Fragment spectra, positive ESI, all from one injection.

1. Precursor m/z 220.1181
strong (>30%): 90.0555 [C3H8NO2+ (loss of C6H10O3)] 98.0232 [C4H4NO2+ (loss of C5H14O3)] 124.0763 [C7H10NO+ (loss of C2H8O4)] 142.0868 [C7H12NO2+ (loss of C2H6O3)]
medium (5-30%): 70.0294 [C3H4NO+ (loss of C6H14O4)] 85.0644 [C5H9O+ (loss of C4H9NO4)] 95.0492 [C6H7O+ (loss of C3H11NO4)] 96.0813 [C6H10N+ (loss of C3H8O5)] 113.0595 [C6H9O2+ (loss of C3H9NO3)] 116.0327 131.0013 167.0226 184.0968 [C9H14NO3+ (loss of 2 H2O)] 202.1069 [C9H16NO4+ (loss of H2O)]
pantothenic acid, CC(C)(CO)C(O)C(=O)NCCC(=O)O; C9H17NO5, [M+H]+. No standard was run. Class: Organooxygen compounds. RT 36 s.
Ranked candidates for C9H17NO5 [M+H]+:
  pantothenic acid, CC(C)(CO)C(O)C(=O)NCCC(=O)O 0.94
  other 0.06

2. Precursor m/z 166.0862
strong (>30%): 103.0541 [C8H7+ (loss of CH5NO2)] 120.0805 [C8H10N+ phenylalanine immonium]
medium (5-30%): 91.0545 [C7H7+ benzyl/tropylium] 93.0696 [C7H9+ (piece *Cc1ccccc1)] 95.0493 [C6H7O+ (loss of C3H5NO)] 104.0575 105.0445 121.0837
weak (<5%): 77.0388 79.0550 [C6H7+ (piece *c1ccccc1)] 102.0465 107.0487 118.0646 [C8H8N+ (loss of CH4O2)] 119.0736
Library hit: Phenylalanine; C9H11NO2; [M+H]+; NC(Cc1ccccc1)C(=O)O. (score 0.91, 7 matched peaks). RT 31 s.

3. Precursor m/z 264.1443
strong (>30%): 200.1282 [C10H18NO3+ (loss of CH2O2 + H2O)]
medium (5-30%): 87.0323 126.0546 [C6H8NO2+ (loss of C5H14O4)] 128.1073 [C7H14NO+ (loss of C4H8O5)] 131.0574 136.0612 [C4H10NO4+ (loss of C7H12O2)] 152.0695 [C8H10NO2+ (loss of C3H12O4)] 162.0228 182.1178 [C10H16NO2+ (loss of CH6O4)] 188.0908 [C8H14NO4+ (loss of C3H8O2)] 201.1305 218.1382 [C10H20NO4+ (loss of CH2O2)] 228.1235 [C11H18NO4+ (loss of 2 H2O)] 246.1346
Likely formula C11H21NO6 ([M+H]+, ion C11H22NO6+). RT 26 s.
Ranked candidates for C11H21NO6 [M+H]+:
  CC(C)CC(NCC(=O)C(O)C(O)CO)C(=O)O 0.19
  CC(C)CC(NCC1(O)OCC(O)C1O)C(=O)O (in silico) 0.16
  other 0.65

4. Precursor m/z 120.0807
strong (>30%): 91.0549 [C7H7+ (loss of CH3N)] 95.0499 103.0544 [C8H7+ (loss of NH3)] 105.0446
medium (5-30%): 77.0403 93.0707 [C7H9+ (loss of HCN)] 102.0478 104.0565 118.0657 120.0805 [C8H10N+ precursor]
weak (<5%): 106.0474
Composition C8H10N+; not identified further. Possibly formed in the source. RT 30 s.

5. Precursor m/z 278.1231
strong (>30%): 98.0606 [C5H8NO+ (loss of C6H12O6)] 144.0657 [C6H10NO3+ (loss of C5H10O4)]
medium (5-30%): 116.0707 [C5H10NO2+ (loss of C6H10O5)] 200.0915 [C9H14NO4+ (loss of C2H6O3)] 218.1027 [C9H16NO5+ (loss of C2H4O2)]
weak (<5%): 70.0659 99.0617 132.0802 145.0701 149.0581 158.0809 164.9845 186.0747 234.1105
Likely formula C11H19NO7 ([M+H]+, ion C11H20NO7+). Class: Carboxylic acids and derivatives. RT 34 s.
Ranked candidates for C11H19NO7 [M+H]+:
  CC(=O)NC(CCCC(=O)OCC(O)CO)C(=O)O (in silico) 0.14
  other 0.86

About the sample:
Source given for the study: food metagenome
Instrument: maXis
Preparation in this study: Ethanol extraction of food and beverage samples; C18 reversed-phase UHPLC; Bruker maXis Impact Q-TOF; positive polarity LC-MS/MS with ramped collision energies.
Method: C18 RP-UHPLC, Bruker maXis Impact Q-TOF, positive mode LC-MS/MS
Material: food and beverage
Extract: ethanol
Dataset: Global Foodomics dataset 3500
Keywords: food
